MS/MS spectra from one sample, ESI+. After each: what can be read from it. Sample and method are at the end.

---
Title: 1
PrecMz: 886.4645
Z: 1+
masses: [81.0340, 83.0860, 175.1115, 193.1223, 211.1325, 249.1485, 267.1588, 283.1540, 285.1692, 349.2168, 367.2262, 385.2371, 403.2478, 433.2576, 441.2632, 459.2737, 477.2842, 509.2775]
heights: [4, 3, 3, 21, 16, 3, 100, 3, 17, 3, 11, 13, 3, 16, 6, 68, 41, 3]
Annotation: No annotation. It comes off at 5.5 min.

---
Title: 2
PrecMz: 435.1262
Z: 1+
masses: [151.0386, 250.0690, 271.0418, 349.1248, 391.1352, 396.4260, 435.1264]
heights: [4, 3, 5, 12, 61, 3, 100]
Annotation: Ion C19H24NaO10+, likely [M+Na]+ of C19H24O10; structure open. Estimated probability 0.96. It comes off at 5.5 min.
Peak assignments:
151.0386 C8H7O3+
271.0418 C9H12NaO8+
349.1248 C16H22NaO7+ (C3H2O3 lost)
391.1352 C18H24NaO8+ (CO2 lost)
435.1264 precursor
Ranked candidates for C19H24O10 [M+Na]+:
C=CCc1ccc(OC2OC(COC(=O)CC(=O)O)C(O)C(O)C2O)c(OC)c1, p=45%
something else, p=55%

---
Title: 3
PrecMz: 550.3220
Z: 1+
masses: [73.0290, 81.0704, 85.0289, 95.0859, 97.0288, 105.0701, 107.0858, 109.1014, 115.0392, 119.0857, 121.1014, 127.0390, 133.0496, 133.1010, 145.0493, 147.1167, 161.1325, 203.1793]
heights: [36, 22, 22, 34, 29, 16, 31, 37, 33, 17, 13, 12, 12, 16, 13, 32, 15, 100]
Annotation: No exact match. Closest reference: a known compound, CC(O)C=CC1C(C)CC(OC2OC(COC3OCC(O)(CO)C3O)C(O)C(O)C2O)CC1(C)C ([M+NH4]+ 524.3065), shifted by +26.0157 (+C2H2). 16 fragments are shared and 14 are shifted. So [M+NH4]+ of C26H44O11. The formula is firmer than the structure. It comes off at 5.5 min.
Peak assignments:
81.0704 C6H9+
85.0289 C4H5O2+
95.0859 C7H11+
97.0288 C5H5O2+
105.0701 C8H9+
107.0858 C8H11+
109.1014 C8H13+
115.0392 C5H7O3+
119.0857 C9H11+
121.1014 C9H13+
127.0390 C6H7O3+
133.0496 C5H9O4+
133.1010 C10H13+
145.0493 C6H9O4+
147.1167 C11H15+
161.1325 C12H17+
203.1793 C15H23+

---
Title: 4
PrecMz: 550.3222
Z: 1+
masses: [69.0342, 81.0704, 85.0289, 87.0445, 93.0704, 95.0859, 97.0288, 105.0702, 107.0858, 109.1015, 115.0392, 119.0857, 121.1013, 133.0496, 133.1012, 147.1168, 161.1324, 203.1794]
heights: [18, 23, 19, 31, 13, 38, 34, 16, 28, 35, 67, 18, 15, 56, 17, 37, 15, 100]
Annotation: Ion C26H48NO11+, likely [M+NH4]+ of C26H44O11; structure open. Class: Prenol lipids. Estimated probability 0.99. It comes off at 5.6 min.
Peak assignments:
69.0342 C4H5O+
81.0704 C6H9+
85.0289 C4H5O2+
87.0445 C4H7O2+
93.0704 C7H9+
95.0859 C7H11+
97.0288 C5H5O2+
105.0702 C8H9+
107.0858 C8H11+
109.1015 C8H13+
115.0392 C5H7O3+
119.0857 C9H11+
121.1013 C9H13+
133.0496 C5H9O4+
133.1012 C10H13+
147.1168 C11H15+
161.1324 C12H17+
203.1794 C15H23+

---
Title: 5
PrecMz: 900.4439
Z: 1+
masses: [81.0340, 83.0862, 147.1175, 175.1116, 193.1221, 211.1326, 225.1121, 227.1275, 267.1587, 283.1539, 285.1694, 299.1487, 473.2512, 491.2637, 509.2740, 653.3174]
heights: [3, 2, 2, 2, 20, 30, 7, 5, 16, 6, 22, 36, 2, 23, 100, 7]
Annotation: No confident match or formula. It comes off at 5.5 min.

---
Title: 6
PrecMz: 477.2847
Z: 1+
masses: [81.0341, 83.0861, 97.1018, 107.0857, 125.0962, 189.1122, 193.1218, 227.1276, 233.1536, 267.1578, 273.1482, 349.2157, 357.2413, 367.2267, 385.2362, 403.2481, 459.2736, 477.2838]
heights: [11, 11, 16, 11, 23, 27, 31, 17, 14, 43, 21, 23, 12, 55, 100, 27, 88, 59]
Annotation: The ion is C27H41O7+. Estimated probability 0.99. It comes off at 5.6 min.
Peak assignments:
81.0341 C5H5O+
83.0861 C6H11+
97.1018 C7H13+
107.0857 C8H11+
125.0962 C8H13O+
189.1122 C9H17O4+
193.1218 C12H17O2+
227.1276 C12H19O4+
233.1536 C15H21O2+
273.1482 C17H21O3+
349.2157 C24H29O2+
357.2413 C23H33O3+
367.2267 C24H31O3+
385.2362 C24H33O4+ (C3H8O3 lost)
403.2481 C24H35O5+ (C3H6O2 lost)
459.2736 C27H39O6+ (H2O lost)
477.2838 precursor

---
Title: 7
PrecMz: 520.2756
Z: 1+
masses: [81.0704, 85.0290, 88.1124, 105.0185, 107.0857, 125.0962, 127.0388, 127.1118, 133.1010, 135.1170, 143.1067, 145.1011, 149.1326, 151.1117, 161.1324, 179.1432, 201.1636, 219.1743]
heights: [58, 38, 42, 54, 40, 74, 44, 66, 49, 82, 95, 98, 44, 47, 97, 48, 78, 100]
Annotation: The ion is C24H42NO11+. Estimated probability 0.99. It comes off at 5.5 min.
Peak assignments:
81.0704 C6H9+
85.0290 C4H5O2+
105.0185 C3H5O4+
107.0857 C8H11+
125.0962 C8H13O+
127.0388 C6H7O3+
127.1118 C8H15O+
133.1010 C10H13+
135.1170 C10H15+
143.1067 C8H15O2+
145.1011 C11H13+
149.1326 C11H17+
151.1117 C10H15O+
161.1324 C12H17+
179.1432 C12H19O+
201.1636 C15H21+
219.1743 C15H23O+

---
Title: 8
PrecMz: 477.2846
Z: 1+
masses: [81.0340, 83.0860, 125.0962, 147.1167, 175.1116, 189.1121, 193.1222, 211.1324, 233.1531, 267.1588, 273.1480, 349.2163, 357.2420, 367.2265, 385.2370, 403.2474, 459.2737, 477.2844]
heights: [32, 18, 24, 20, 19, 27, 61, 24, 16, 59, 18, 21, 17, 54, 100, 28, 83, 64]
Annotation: The ion is C27H41O7+. Estimated probability 0.99. It comes off at 5.5 min.
Peak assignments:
81.0340 C5H5O+
83.0860 C6H11+
125.0962 C8H13O+
147.1167 C11H15+
175.1116 C12H15O+
189.1121 C9H17O4+
193.1222 C12H17O2+
211.1324 C12H19O3+
233.1531 C15H21O2+
267.1588 C15H23O4+
273.1480 C17H21O3+
349.2163 C24H29O2+
357.2420 C23H33O3+
367.2265 C24H31O3+
385.2370 C24H33O4+ (C3H8O3 lost)
403.2474 C24H35O5+ (C3H6O2 lost)
459.2737 C27H39O6+ (H2O lost)
477.2844 precursor

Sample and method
Species: Malvaviscus arboreus
MS platform: Orbitrap Fusion
Setting: botanical garden, adult live plants
Material: leaf
Project: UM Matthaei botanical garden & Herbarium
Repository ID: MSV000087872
